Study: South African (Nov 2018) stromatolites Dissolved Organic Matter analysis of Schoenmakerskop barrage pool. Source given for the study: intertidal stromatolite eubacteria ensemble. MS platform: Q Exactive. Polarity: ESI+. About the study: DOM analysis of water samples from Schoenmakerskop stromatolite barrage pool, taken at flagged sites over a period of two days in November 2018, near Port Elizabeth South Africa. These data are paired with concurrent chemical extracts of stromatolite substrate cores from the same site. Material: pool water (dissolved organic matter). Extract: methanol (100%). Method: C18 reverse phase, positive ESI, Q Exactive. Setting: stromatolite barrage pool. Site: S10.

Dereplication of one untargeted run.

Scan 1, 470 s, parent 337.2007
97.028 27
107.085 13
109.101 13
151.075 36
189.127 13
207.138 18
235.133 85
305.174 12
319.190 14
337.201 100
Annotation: Fragment formulas: 235.133 C14H19O3+, 207.138 C13H19O2+, 151.075 C9H11O2+, 97.028 C5H5O2+. Ion formula C19H29O5+; adduct and structure open.

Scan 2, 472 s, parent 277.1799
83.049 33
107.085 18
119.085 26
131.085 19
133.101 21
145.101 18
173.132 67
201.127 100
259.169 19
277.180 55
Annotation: Ion formula C17H25O3+; adduct and structure open.

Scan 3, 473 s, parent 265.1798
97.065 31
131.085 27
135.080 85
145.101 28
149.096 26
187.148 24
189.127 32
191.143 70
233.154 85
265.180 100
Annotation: Ion formula C16H25O3+; adduct and structure open.

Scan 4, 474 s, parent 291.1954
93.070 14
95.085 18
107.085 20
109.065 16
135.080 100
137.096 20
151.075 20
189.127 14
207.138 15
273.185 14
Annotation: Assigned ions: 151.075 C9H11O2+, 135.080 C9H11O+, 107.085 C8H11+. Ion formula C18H27O3+; adduct and structure open.

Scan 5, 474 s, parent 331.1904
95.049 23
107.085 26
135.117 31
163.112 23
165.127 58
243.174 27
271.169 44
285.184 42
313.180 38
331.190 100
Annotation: Fragments: 313.180 C20H25O3+, 285.184 C19H25O2+, 271.169 C18H23O2+, 243.174 C17H23O+, 165.127 C11H17O+, 135.117 C10H15+. Ion formula C20H27O4+; adduct and structure open.

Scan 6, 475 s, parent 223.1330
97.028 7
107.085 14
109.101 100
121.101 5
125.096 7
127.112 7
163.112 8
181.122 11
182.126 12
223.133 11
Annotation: Ion formula C13H19O3+; adduct and structure open.

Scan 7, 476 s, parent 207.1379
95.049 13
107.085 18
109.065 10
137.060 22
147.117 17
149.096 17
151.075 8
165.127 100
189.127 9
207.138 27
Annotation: Fragments: 165.127 C11H17O+, 147.117 C11H15+, 137.060 C8H9O2+, 107.085 C8H11+. Ion formula C13H19O2+; adduct and structure open.

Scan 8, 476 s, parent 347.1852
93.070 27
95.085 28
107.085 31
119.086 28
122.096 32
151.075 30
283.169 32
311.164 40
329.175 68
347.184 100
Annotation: Ion formula C20H27O5+; adduct and structure open.

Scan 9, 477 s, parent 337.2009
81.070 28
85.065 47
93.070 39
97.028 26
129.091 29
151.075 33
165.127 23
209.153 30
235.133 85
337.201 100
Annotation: Main product ions: 235.133 C14H19O3+, 93.070 C7H9+, 85.065 C5H9O+. Ion formula C19H29O5+; adduct and structure open.

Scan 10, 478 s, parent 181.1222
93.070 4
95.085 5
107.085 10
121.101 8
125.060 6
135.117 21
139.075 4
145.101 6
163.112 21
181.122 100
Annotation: Putatively Dihydroactinidiolide (C11H16O2, [M+H]+): CC1(C)CCCC2(C)OC(=O)C=C12

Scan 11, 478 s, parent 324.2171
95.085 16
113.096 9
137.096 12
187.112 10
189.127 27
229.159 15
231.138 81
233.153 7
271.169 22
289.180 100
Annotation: Ion formula C18H30NO4+; adduct and structure open.

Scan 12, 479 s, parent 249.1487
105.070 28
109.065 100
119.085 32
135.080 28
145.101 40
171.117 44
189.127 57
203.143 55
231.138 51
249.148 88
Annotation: Ion formula C15H21O3+; adduct and structure open.

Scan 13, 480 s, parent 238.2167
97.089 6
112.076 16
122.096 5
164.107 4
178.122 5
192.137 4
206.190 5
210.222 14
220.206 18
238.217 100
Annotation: Peaks explained: 220.206 C15H26N+, 210.222 C14H28N+, 206.190 C14H24N+, 112.076 C6H10NO+. Ion formula C15H28NO+; adduct and structure open.

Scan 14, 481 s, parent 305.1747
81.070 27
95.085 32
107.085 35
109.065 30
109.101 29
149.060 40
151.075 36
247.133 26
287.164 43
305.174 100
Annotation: Ion formula C18H25O4+; adduct and structure open.

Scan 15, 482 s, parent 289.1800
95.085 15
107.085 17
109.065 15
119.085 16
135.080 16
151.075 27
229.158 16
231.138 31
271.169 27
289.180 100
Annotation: Fragment formulas: 271.169 C18H23O2+, 231.138 C15H19O2+, 229.158 C16H21O+, 151.075 C9H11O2+, 135.080 C9H11O+, 107.085 C8H11+. Ion formula C18H25O3+; adduct and structure open.

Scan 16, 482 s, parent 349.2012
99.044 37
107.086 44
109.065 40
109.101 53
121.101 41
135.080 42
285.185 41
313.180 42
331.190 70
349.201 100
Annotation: Assigned ions: 331.190 C20H27O4+, 109.101 C8H13+. Ion formula C20H29O5+; adduct and structure open.

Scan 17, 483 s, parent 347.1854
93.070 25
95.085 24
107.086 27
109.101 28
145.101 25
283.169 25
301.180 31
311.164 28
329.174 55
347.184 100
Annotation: Ion formula C20H27O5+; adduct and structure open.

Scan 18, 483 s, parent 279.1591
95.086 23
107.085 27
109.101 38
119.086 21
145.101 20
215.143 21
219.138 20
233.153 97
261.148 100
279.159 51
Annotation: Assigned ions: 261.148 C16H21O3+, 233.153 C15H21O2+, 109.101 C8H13+, 107.085 C8H11+. Likely formula C16H22O4 ([M+H]+, ion C16H23O4+).

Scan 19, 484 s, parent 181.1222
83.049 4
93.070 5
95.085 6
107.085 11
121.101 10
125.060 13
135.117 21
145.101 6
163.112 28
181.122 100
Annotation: C11H16O2, seen as [M+H]+. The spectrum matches Dihydroactinidiolide, CC1(C)CCCC2(C)OC(=O)C=C12 (MSI level 2).

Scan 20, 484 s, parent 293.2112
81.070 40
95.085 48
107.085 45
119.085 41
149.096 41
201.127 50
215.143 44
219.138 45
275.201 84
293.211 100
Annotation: Ion formula C18H29O3+; adduct and structure open.
